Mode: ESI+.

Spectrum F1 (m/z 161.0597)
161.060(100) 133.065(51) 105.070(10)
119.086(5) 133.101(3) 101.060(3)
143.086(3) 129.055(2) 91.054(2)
Composition C10H9O2+; not identified further. tR 997 s.
Assigned peaks: 161.060 C10H9O2+ (precursor) | 133.065 C9H9O+ (loss of CO) | 105.070 C8H9+ (loss of C2O2) | 91.054 C7H7+ (loss of C3H2O2)

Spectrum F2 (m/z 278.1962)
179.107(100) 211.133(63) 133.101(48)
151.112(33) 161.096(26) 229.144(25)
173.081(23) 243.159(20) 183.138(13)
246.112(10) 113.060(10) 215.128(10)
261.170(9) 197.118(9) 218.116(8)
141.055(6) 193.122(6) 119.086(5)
C13H28NO5+; most likely C13H24O5 as [M+NH4]+. No structure assigned. tR 1000 s.
Assigned peaks: 261.170 C13H25O5+ (loss of NH3) | 243.159 C13H23O4+ (loss of H2O + NH3) | 229.144 C12H21O4+ (loss of CH7NO) | 215.128 C11H19O4+ (loss of C2H9NO) | 211.133 C12H19O3+ (loss of CH9NO2) | 197.118 C11H17O3+ (loss of C2H11NO2) | 193.122 C12H17O2+ (loss of CH11NO3) | 183.138 C11H19O2+ (loss of C2H9NO3) | 179.107 C11H15O2+ (loss of C2H13NO3) | 161.096 C11H13O+ | 151.112 C10H15O+ | 141.055 C7H9O3+ | 133.101 C10H13+ | 119.086 C9H11+ | 113.060 C6H9O2+

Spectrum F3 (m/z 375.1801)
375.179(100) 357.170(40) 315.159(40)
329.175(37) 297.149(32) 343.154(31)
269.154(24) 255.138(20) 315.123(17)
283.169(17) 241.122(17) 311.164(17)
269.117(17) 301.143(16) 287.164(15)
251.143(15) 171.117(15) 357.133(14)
Composition C21H27O6+; not identified further. tR 1008 s.
Assigned peaks: 375.179 C21H27O6+ (precursor) | 357.170 C21H25O5+ (loss of H2O) | 343.154 C20H23O5+ (loss of CH4O) | 329.175 C20H25O4+ (loss of CH2O2) | 315.159 C19H23O4+ (loss of C2H4O2) | 315.123 C18H19O5+ (loss of C3H8O) | 311.164 C20H23O3+ (loss of CH2O2 + H2O) | 301.143 C18H21O4+ (loss of C3H6O2) | 297.149 C19H21O3+ (loss of C2H6O3) | 287.164 C18H23O3+ (loss of C3H4O3) | 283.169 C19H23O2+ (loss of C2H4O4) | 269.154 C18H21O2+ | 269.117 C17H17O3+ | 255.138 C17H19O2+ | 251.143 C18H19O+ | 241.122 C16H17O2+ | 171.117 C13H15+

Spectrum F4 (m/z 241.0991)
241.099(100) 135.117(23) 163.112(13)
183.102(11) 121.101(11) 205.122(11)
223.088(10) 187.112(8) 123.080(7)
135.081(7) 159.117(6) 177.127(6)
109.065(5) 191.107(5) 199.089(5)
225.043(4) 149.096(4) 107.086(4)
Composition C13H18ClO2+; not identified further. tR 1012 s.
Assigned peaks: 241.099 C13H18ClO2+ (precursor) | 223.088 C13H16ClO+ (loss of H2O) | 205.122 C13H17O2+ (loss of HCl) | 199.089 C11H16ClO+ (loss of C2H2O) | 191.107 C12H15O2+ (loss of CH3Cl) | 187.112 C13H15O+ (loss of H3ClO) | 177.127 C12H17O+ (loss of CHClO) | 163.112 C11H15O+ (loss of C2H3ClO) | 159.117 C12H15+ (loss of CH3ClO2) | 149.096 C10H13O+ (loss of C3H5ClO) | 135.117 C10H15+ | 135.081 C9H11O+ | 123.080 C8H11O+ | 121.101 C9H13+ | 109.065 C7H9O+ | 107.086 C8H11+

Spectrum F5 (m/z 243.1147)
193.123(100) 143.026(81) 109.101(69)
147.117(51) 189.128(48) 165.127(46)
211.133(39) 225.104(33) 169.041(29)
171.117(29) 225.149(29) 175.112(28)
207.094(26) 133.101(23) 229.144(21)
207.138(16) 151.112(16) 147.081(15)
Composition C13H20ClO2+; not identified further. tR 1016 s.
Assigned peaks: 225.104 C13H18ClO+ (loss of H2O) | 207.138 C13H19O2+ (loss of HCl) | 207.094 C13H16Cl+ (loss of 2 H2O) | 193.123 C12H17O2+ (loss of CH3Cl) | 189.128 C13H17O+ (loss of H3ClO) | 175.112 C12H15O+ (loss of CH5ClO) | 171.117 C13H15+ (loss of H5ClO2) | 169.041 C9H10ClO+ (loss of C4H10O) | 165.127 C11H17O+ (loss of C2H3ClO) | 151.112 C10H15O+ (loss of C3H5ClO) | 147.117 C11H15+ (loss of C2H5ClO2) | 147.081 C10H11O+ (loss of C3H9ClO) | 143.026 C7H8ClO+ | 133.101 C10H13+ | 109.101 C8H13+

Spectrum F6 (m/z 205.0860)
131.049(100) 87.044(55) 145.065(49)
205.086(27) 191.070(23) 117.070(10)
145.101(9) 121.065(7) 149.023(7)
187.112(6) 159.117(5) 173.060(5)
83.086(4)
Composition C12H13O3+; not identified further. tR 1028 s.
Assigned peaks: 205.086 C12H13O3+ (precursor) | 191.070 C11H11O3+ (loss of CH2) | 173.060 C11H9O2+ (loss of CH4O) | 149.023 C8H5O3+ (loss of C4H8) | 145.065 C10H9O+ (loss of C2H4O2) | 131.049 C9H7O+ (loss of C3H6O2) | 121.065 C8H9O+ (loss of C4H4O2) | 117.070 C9H9+ (loss of C3H4O3) | 87.044 C4H7O2+

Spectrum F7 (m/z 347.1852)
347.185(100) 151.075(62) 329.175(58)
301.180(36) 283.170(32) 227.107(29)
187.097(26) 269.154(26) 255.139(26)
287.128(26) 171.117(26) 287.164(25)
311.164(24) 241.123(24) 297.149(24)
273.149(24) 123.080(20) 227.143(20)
Composition C20H27O5+; not identified further. tR 1034 s.
Assigned peaks: 347.185 C20H27O5+ (precursor) | 329.175 C20H25O4+ (loss of H2O) | 311.164 C20H23O3+ (loss of 2 H2O) | 301.180 C19H25O3+ (loss of CH2O2) | 297.149 C19H21O3+ (loss of CH6O2) | 287.164 C18H23O3+ (loss of C2H4O2) | 287.128 C17H19O4+ (loss of C3H8O) | 283.170 C19H23O2+ (loss of CH2O2 + H2O) | 273.149 C17H21O3+ (loss of C3H6O2) | 269.154 C18H21O2+ (loss of C2H6O3) | 255.139 C17H19O2+ (loss of C3H8O3) | 241.123 C16H17O2+ | 227.143 C16H19O+ | 227.107 C15H15O2+ | 187.097 C9H15O4+ | 171.117 C13H15+ | 151.075 C9H11O2+ | 123.080 C8H11O+

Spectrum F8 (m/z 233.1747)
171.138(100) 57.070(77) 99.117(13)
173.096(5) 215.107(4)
C12H25O4+; most likely C12H24O4 as [M+H]+. No structure assigned. tR 1040 s.
Assigned peaks: 171.138 C10H19O2+ (loss of C2H6O2) | 99.117 C7H15+ | 57.070 C4H9+

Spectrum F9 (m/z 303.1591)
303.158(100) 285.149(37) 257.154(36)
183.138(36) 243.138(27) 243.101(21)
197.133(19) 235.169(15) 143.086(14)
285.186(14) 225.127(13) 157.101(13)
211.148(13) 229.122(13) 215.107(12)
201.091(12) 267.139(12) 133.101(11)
Composition C18H23O4+; not identified further. tR 1041 s.
Assigned peaks: 303.158 C18H23O4+ (precursor) | 285.149 C18H21O3+ (loss of H2O) | 267.139 C18H19O2+ (loss of 2 H2O) | 257.154 C17H21O2+ (loss of CH2O2) | 243.138 C16H19O2+ (loss of C2H4O2) | 243.101 C15H15O3+ (loss of C3H8O) | 229.122 C15H17O2+ (loss of C3H6O2) | 225.127 C16H17O+ (loss of C2H6O3) | 215.107 C14H15O2+ (loss of C4H8O2) | 211.148 C16H19+ (loss of C2H4O4) | 201.091 C13H13O2+ | 197.133 C15H17+ | 183.138 C11H19O2+ | 157.101 C12H13+ | 143.086 C11H11+ | 133.101 C10H13+

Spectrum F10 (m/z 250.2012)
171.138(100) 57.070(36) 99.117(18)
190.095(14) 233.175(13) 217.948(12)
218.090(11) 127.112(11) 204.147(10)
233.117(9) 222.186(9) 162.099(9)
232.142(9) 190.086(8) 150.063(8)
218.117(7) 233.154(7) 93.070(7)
C12H28NO4+; most likely C12H24O4 as [M+NH4]+. No structure assigned. tR 1044 s.
Assigned peaks: 233.175 C12H25O4+ (loss of NH3) | 171.138 C10H19O2+ (loss of C2H9NO2) | 127.112 C8H15O+ | 99.117 C7H15+ | 93.070 C7H9+ | 57.070 C4H9+

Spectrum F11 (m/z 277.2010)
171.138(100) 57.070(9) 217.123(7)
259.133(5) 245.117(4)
C14H29O5+; most likely C14H28O5 as [M+H]+. No structure assigned. tR 1048 s.
Assigned peaks: 171.138 C10H19O2+ | 57.070 C4H9+
Ranked candidates for C14H28O5 [M+H]+: 2-[2-(2-hydroxyethoxy)ethoxy]ethyl octanoate, CCCCCCCC(=O)OCCOCCOCCO 0.18 | other 0.82

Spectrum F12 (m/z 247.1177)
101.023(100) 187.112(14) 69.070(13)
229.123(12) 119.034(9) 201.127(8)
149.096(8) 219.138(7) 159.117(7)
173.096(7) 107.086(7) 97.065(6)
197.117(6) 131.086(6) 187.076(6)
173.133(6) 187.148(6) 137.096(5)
C11H19O6+; most likely C11H18O6 as [M+H]+. No structure assigned. tR 1049 s.
Assigned peaks: 149.096 C10H13O+ (loss of CH6O5) | 137.096 C9H13O+ | 131.086 C10H11+ | 119.034 C4H7O4+ | 107.086 C8H11+ | 101.023 C4H5O3+ | 97.065 C6H9O+ | 69.070 C5H9+

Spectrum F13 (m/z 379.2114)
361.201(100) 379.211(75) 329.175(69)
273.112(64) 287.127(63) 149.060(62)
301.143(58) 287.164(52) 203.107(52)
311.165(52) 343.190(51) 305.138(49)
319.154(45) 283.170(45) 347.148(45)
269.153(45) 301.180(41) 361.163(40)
Composition C21H31O6+; not identified further. tR 1050 s.
Assigned peaks: 379.211 C21H31O6+ (precursor) | 361.201 C21H29O5+ (loss of H2O) | 343.190 C21H27O4+ (loss of 2 H2O) | 329.175 C20H25O4+ (loss of CH6O2) | 319.154 C18H23O5+ (loss of C3H8O) | 311.165 C20H23O3+ (loss of CH8O3) | 305.138 C17H21O5+ (loss of C4H10O) | 301.180 C19H25O3+ (loss of C2H6O3) | 301.143 C18H21O4+ (loss of C3H10O2) | 287.164 C18H23O3+ (loss of C3H8O3) | 283.170 C19H23O2+ (loss of C2H8O4) | 269.153 C18H21O2+ | 203.107 C13H15O2+ | 149.060 C9H9O2+

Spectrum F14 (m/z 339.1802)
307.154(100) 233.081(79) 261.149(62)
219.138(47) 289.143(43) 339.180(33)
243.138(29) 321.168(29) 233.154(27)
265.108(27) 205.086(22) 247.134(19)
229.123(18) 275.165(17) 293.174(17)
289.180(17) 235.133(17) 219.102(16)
C18H27O6+; most likely C18H26O6 as [M+H]+. No structure assigned. tR 1052 s.
Assigned peaks: 339.180 C18H27O6+ (precursor) | 307.154 C17H23O5+ (loss of CH4O) | 293.174 C17H25O4+ (loss of CH2O2) | 289.143 C17H21O4+ (loss of CH6O2) | 275.165 C17H23O3+ (loss of CH2O2 + H2O) | 265.108 C14H17O5+ (loss of C4H10O) | 261.149 C16H21O3+ (loss of C2H6O3) | 247.134 C15H19O3+ (loss of C3H8O3) | 243.138 C16H19O2+ (loss of C2H8O4) | 235.133 C14H19O3+ | 233.154 C15H21O2+ | 229.123 C15H17O2+ | 219.138 C14H19O2+ | 219.102 C13H15O3+ | 205.086 C12H13O3+

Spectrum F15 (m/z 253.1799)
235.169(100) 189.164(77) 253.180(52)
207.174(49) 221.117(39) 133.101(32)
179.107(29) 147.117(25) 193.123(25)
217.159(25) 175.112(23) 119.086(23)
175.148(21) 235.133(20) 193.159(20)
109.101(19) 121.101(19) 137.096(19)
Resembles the [M+H]+ spectrum of parthenolide (C=C1C(=O)OC2C1CCC(C)=CCCC1(C)OC21, m/z 249.1485); the precursor differs by +H4. Likely C15H24O3, observed as [M+H]+. Treat the relationship as a lead only. tR 1053 s.
Assigned peaks: 253.180 C15H25O3+ (precursor) | 235.169 C15H23O2+ (loss of H2O) | 217.159 C15H21O+ (loss of 2 H2O) | 207.174 C14H23O+ (loss of CH2O2) | 193.159 C13H21O+ (loss of C2H4O2) | 193.123 C12H17O2+ (loss of C3H8O) | 189.164 C14H21+ (loss of CH2O2 + H2O) | 179.107 C11H15O2+ (loss of C4H10O) | 175.148 C13H19+ (loss of C2H6O3) | 175.112 C12H15O+ (loss of C3H10O2) | 147.117 C11H15+ | 137.096 C9H13O+ | 133.101 C10H13+ | 121.101 C9H13+ | 119.086 C9H11+ | 109.101 C8H13+

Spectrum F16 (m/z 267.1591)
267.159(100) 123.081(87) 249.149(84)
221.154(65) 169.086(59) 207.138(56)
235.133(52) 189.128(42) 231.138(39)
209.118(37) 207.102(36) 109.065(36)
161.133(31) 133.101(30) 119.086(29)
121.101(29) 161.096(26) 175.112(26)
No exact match. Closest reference: parthenolide, C=C1C(=O)OC2C1CCC(C)=CCCC1(C)OC21 ([M+H]+ 249.1485), shifted by +18.0106 (+H2O). That gives C15H23O4+. Treat the relationship as a lead only. tR 1053 s.
Assigned peaks: 267.159 C15H23O4+ (precursor) | 249.149 C15H21O3+ (loss of H2O) | 231.138 C15H19O2+ (loss of 2 H2O) | 221.154 C14H21O2+ (loss of CH2O2) | 209.118 C12H17O3+ (loss of C3H6O) | 207.138 C13H19O2+ (loss of C2H4O2) | 207.102 C12H15O3+ (loss of C3H8O) | 189.128 C13H17O+ (loss of C2H6O3) | 175.112 C12H15O+ (loss of C3H8O3) | 169.086 C9H13O3+ (loss of C6H10O) | 161.133 C12H17+ | 161.096 C11H13O+ | 133.101 C10H13+ | 123.081 C8H11O+ | 121.101 C9H13+ | 119.086 C9H11+ | 109.065 C7H9O+

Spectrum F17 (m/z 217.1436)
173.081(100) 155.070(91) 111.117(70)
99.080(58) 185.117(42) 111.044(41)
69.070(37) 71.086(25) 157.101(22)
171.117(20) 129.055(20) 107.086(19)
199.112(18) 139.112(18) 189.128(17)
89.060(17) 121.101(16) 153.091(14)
C11H21O4+; most likely C11H20O4 as [M+H]+. No structure assigned. tR 1053 s.
Assigned peaks: 185.117 C10H17O3+ (loss of CH4O) | 173.081 C8H13O4+ (loss of C3H8) | 155.070 C8H11O3+ (loss of C3H10O) | 153.091 C9H13O2+ (loss of C2H8O2) | 139.112 C9H15O+ (loss of C2H6O3) | 129.055 C6H9O3+ (loss of C5H12O) | 121.101 C9H13+ (loss of C2H8O4) | 111.117 C8H15+ | 111.044 C6H7O2+ | 107.086 C8H11+ | 99.080 C6H11O+ | 89.060 C4H9O2+ | 71.086 C5H11+ | 69.070 C5H9+

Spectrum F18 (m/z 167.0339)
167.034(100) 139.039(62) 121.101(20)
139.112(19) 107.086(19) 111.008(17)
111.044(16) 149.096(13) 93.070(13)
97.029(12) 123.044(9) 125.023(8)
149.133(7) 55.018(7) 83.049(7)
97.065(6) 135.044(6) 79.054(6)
Composition C8H7O4+; not identified further. tR 1054 s.
Assigned peaks: 167.034 C8H7O4+ (precursor) | 139.039 C7H7O3+ (loss of CO) | 125.023 C6H5O3+ (loss of C2H2O) | 123.044 C7H7O2+ (loss of CO2) | 111.044 C6H7O2+ (loss of C2O2) | 111.008 C5H3O3+ (loss of C3H4O) | 97.029 C5H5O2+ (loss of C3H2O2) | 83.049 C5H7O+ (loss of C3O3) | 79.054 C6H7+ (loss of C2O4) | 55.018 C3H3O+

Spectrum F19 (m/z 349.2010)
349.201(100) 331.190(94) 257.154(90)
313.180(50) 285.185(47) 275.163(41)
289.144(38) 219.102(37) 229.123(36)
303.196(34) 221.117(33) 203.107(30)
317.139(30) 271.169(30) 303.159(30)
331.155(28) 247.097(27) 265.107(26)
C20H29O5+; most likely C20H28O5 as [M+H]+. No structure assigned. tR 1057 s.
Assigned peaks: 349.201 C20H29O5+ (precursor) | 331.190 C20H27O4+ (loss of H2O) | 313.180 C20H25O3+ (loss of 2 H2O) | 303.196 C19H27O3+ (loss of CH2O2) | 303.159 C18H23O4+ (loss of C2H6O) | 289.144 C17H21O4+ (loss of C3H8O) | 285.185 C19H25O2+ (loss of CH2O2 + H2O) | 275.163 C17H23O3+ (loss of C3H6O2) | 271.169 C18H23O2+ (loss of C2H6O3) | 265.107 C14H17O5+ (loss of C6H12) | 257.154 C17H21O2+ (loss of C3H8O3) | 247.097 C14H15O4+ | 229.123 C15H17O2+ | 221.117 C13H17O3+ | 219.102 C13H15O3+ | 203.107 C13H15O2+

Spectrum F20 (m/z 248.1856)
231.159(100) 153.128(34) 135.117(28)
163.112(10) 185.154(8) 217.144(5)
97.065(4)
C12H26NO4+; most likely C12H22O4 as [M+NH4]+. No structure assigned. tR 1062 s.
Assigned peaks: 231.159 C12H23O4+ (loss of NH3) | 217.144 C11H21O4+ (loss of CH5N) | 185.154 C11H21O2+ (loss of CH5NO2) | 163.112 C11H15O+ (loss of CH11NO3) | 153.128 C10H17O+ (loss of C2H9NO3) | 135.117 C10H15+ | 97.065 C6H9O+
Ranked candidates for C12H22O4 [M+NH4]+: Dodecanedioic acid, O=C(O)CCCCCCCCCCC(=O)O 0.30 | 11-methoxy-11-oxoundecanoic acid, COC(=O)CCCCCCCCCC(=O)O 0.28 | other 0.42

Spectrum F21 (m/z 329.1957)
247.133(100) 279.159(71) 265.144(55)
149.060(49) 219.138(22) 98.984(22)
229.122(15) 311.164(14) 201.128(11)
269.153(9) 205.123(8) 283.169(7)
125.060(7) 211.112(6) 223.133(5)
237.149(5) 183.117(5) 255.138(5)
C17H29O6+; most likely C17H28O6 as [M+H]+. No structure assigned. tR 1062 s.
Assigned peaks: 279.159 C16H23O4+ (loss of CH6O2) | 265.144 C15H21O4+ (loss of C2H8O2) | 247.133 C15H19O3+ (loss of C2H10O3) | 237.149 C14H21O3+ (loss of C3H8O3) | 229.122 C15H17O2+ | 223.133 C13H19O3+ | 219.138 C14H19O2+ | 211.112 C15H15O+ | 201.128 C14H17O+ | 183.117 C14H15+ | 149.060 C9H9O2+ | 125.060 C7H9O2+

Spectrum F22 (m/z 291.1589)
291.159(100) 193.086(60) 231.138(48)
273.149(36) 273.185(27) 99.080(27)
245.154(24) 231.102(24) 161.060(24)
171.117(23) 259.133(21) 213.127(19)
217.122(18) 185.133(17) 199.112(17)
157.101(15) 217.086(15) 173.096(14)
Composition C17H23O4+; not identified further. tR 1068 s.
Assigned peaks: 291.159 C17H23O4+ (precursor) | 273.149 C17H21O3+ (loss of H2O) | 259.133 C16H19O3+ (loss of CH4O) | 245.154 C16H21O2+ (loss of CH2O2) | 231.138 C15H19O2+ (loss of C2H4O2) | 231.102 C14H15O3+ (loss of C3H8O) | 217.122 C14H17O2+ (loss of C3H6O2) | 217.086 C13H13O3+ (loss of C4H10O) | 213.127 C15H17O+ (loss of C2H6O3) | 199.112 C14H15O+ (loss of C3H8O3) | 193.086 C11H13O3+ (loss of C6H10O) | 185.133 C14H17+ | 173.096 C12H13O+ | 171.117 C13H15+ | 161.060 C10H9O2+ | 157.101 C12H13+ | 99.080 C6H11O+

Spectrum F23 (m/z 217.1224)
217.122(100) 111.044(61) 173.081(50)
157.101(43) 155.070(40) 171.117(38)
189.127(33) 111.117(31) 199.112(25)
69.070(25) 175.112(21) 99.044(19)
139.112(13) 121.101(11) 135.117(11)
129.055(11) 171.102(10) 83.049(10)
Composition C14H17O2+; not identified further. tR 1071 s.
Assigned peaks: 217.122 C14H17O2+ (precursor) | 199.112 C14H15O+ (loss of H2O) | 189.127 C13H17O+ (loss of CO) | 175.112 C12H15O+ (loss of C2H2O) | 171.117 C13H15+ (loss of CH2O2) | 157.101 C12H13+ (loss of C2H4O2) | 135.117 C10H15+ (loss of C4H2O2) | 121.101 C9H13+ (loss of C5H4O2) | 111.044 C6H7O2+ | 99.044 C5H7O2+ | 83.049 C5H7O+ | 69.070 C5H9+

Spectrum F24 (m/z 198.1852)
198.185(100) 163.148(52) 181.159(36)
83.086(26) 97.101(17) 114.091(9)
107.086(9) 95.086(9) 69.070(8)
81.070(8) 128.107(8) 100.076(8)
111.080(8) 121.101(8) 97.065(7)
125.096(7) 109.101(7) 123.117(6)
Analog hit: 12-Hydroxy lauric acid | O=C(O)CCCCCCCCCCCO | [M+H-H2O]+ | delta -0.9840 | +HN -O. That gives C12H24NO+. Probably O replaced by NH (such as acid to amide); the site is not known. Treat the relationship as a lead only. tR 1073 s.
Assigned peaks: 198.185 C12H24NO+ (precursor) | 181.159 C12H21O+ (loss of NH3) | 163.148 C12H19+ (loss of H2O + NH3) | 128.107 C7H14NO+ (loss of C5H10) | 125.096 C8H13O+ (loss of C4H11N) | 123.117 C9H15+ (loss of C3H9NO) | 121.101 C9H13+ (loss of C3H11NO) | 114.091 C6H12NO+ (loss of C6H12) | 111.080 C7H11O+ (loss of C5H13N) | 109.101 C8H13+ (loss of C4H11NO) | 107.086 C8H11+ (loss of C4H13NO) | 100.076 C5H10NO+ (loss of C7H14) | 97.101 C7H13+ | 97.065 C6H9O+ | 95.086 C7H11+ | 83.086 C6H11+ | 81.070 C6H9+ | 69.070 C5H9+

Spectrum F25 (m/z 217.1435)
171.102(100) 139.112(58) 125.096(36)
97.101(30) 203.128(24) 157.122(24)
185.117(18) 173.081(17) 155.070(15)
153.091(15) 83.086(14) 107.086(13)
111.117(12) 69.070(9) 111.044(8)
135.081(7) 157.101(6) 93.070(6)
C11H21O4+; most likely C11H20O4 as [M+H]+. No structure assigned. tR 1080 s.
Assigned peaks: 203.128 C10H19O4+ (loss of CH2) | 185.117 C10H17O3+ (loss of CH4O) | 173.081 C8H13O4+ (loss of C3H8) | 171.102 C9H15O3+ (loss of C2H6O) | 157.122 C9H17O2+ (loss of C2H4O2) | 155.070 C8H11O3+ (loss of C3H10O) | 153.091 C9H13O2+ (loss of C2H8O2) | 139.112 C9H15O+ (loss of C2H6O3) | 135.081 C9H11O+ (loss of C2H10O3) | 125.096 C8H13O+ (loss of C3H8O3) | 111.117 C8H15+ | 111.044 C6H7O2+ | 107.086 C8H11+ | 97.101 C7H13+ | 93.070 C7H9+ | 83.086 C6H11+ | 69.070 C5H9+

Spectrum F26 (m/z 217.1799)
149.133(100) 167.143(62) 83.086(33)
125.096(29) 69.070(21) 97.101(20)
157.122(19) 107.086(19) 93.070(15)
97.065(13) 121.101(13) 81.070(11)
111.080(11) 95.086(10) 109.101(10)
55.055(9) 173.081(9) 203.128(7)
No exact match. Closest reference: Dodecanedioic acid, O=C(O)CCCCCCCCCCC(=O)O ([M+H]+ 231.1591), shifted by -13.9793 (+H2 -O). Likely C12H24O3, observed as [M+H]+. Reads as a carbonyl reduced to CH2. The scaffold is a hypothesis. tR 1090 s.
Assigned peaks: 167.143 C11H19O+ (loss of CH6O2) | 149.133 C11H17+ (loss of CH8O3) | 121.101 C9H13+ (loss of C3H12O3) | 111.080 C7H11O+ | 109.101 C8H13+ | 107.086 C8H11+ | 97.101 C7H13+ | 97.065 C6H9O+ | 95.086 C7H11+ | 93.070 C7H9+ | 83.086 C6H11+ | 81.070 C6H9+ | 69.070 C5H9+ | 55.055 C4H7+

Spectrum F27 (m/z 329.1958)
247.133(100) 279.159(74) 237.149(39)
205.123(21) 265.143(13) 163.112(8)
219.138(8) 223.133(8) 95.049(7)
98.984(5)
Composition C17H29O6+; not identified further. tR 1091 s.
Assigned peaks: 279.159 C16H23O4+ (loss of CH6O2) | 265.143 C15H21O4+ (loss of C2H8O2) | 247.133 C15H19O3+ (loss of C2H10O3) | 237.149 C14H21O3+ (loss of C3H8O3) | 223.133 C13H19O3+ | 219.138 C14H19O2+ | 163.112 C11H15O+ | 95.049 C6H7O+

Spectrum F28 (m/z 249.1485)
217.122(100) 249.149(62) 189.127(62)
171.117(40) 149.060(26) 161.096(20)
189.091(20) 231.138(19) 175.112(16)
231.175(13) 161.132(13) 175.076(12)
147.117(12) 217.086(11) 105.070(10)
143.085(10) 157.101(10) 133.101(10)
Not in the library, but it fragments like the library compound (CC1C(=O)OC2C1CCC1(C)C(=O)C(=O)C(O)C(C)C21) offset by -31.9898 = -O2. So [M+H]+ of C15H20O3. The link is tentative. tR 1091 s.
Assigned peaks: 249.149 C15H21O3+ (precursor) | 231.138 C15H19O2+ (loss of H2O) | 217.122 C14H17O2+ (loss of CH4O) | 189.127 C13H17O+ (loss of C2H4O2) | 189.091 C12H13O2+ (loss of C3H8O) | 175.112 C12H15O+ (loss of C3H6O2) | 175.076 C11H11O2+ (loss of C4H10O) | 171.117 C13H15+ (loss of C2H6O3) | 161.132 C12H17+ (loss of C3H4O3) | 161.096 C11H13O+ (loss of C4H8O2) | 157.101 C12H13+ (loss of C3H8O3) | 147.117 C11H15+ | 143.085 C11H11+ | 133.101 C10H13+ | 105.070 C8H9+

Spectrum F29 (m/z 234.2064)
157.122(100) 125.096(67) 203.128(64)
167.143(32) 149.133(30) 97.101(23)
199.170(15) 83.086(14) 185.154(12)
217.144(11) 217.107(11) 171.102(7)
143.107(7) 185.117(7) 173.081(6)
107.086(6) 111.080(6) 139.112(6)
C12H28NO3+; most likely C12H24O3 as [M+NH4]+. No structure assigned. tR 1092 s.
Assigned peaks: 199.170 C12H23O2+ (loss of H2O + NH3) | 185.154 C11H21O2+ (loss of CH7NO) | 167.143 C11H19O+ (loss of CH9NO2) | 157.122 C9H17O2+ (loss of C3H11NO) | 149.133 C11H17+ (loss of CH11NO3) | 139.112 C9H15O+ (loss of C3H13NO2) | 125.096 C8H13O+ | 111.080 C7H11O+ | 107.086 C8H11+ | 97.101 C7H13+ | 83.086 C6H11+

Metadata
Source given for the study: environmental samples
Extract: PPL solid-phase extraction
Material: algae extract 5% in marine DOM
Method: laboratory 24
Data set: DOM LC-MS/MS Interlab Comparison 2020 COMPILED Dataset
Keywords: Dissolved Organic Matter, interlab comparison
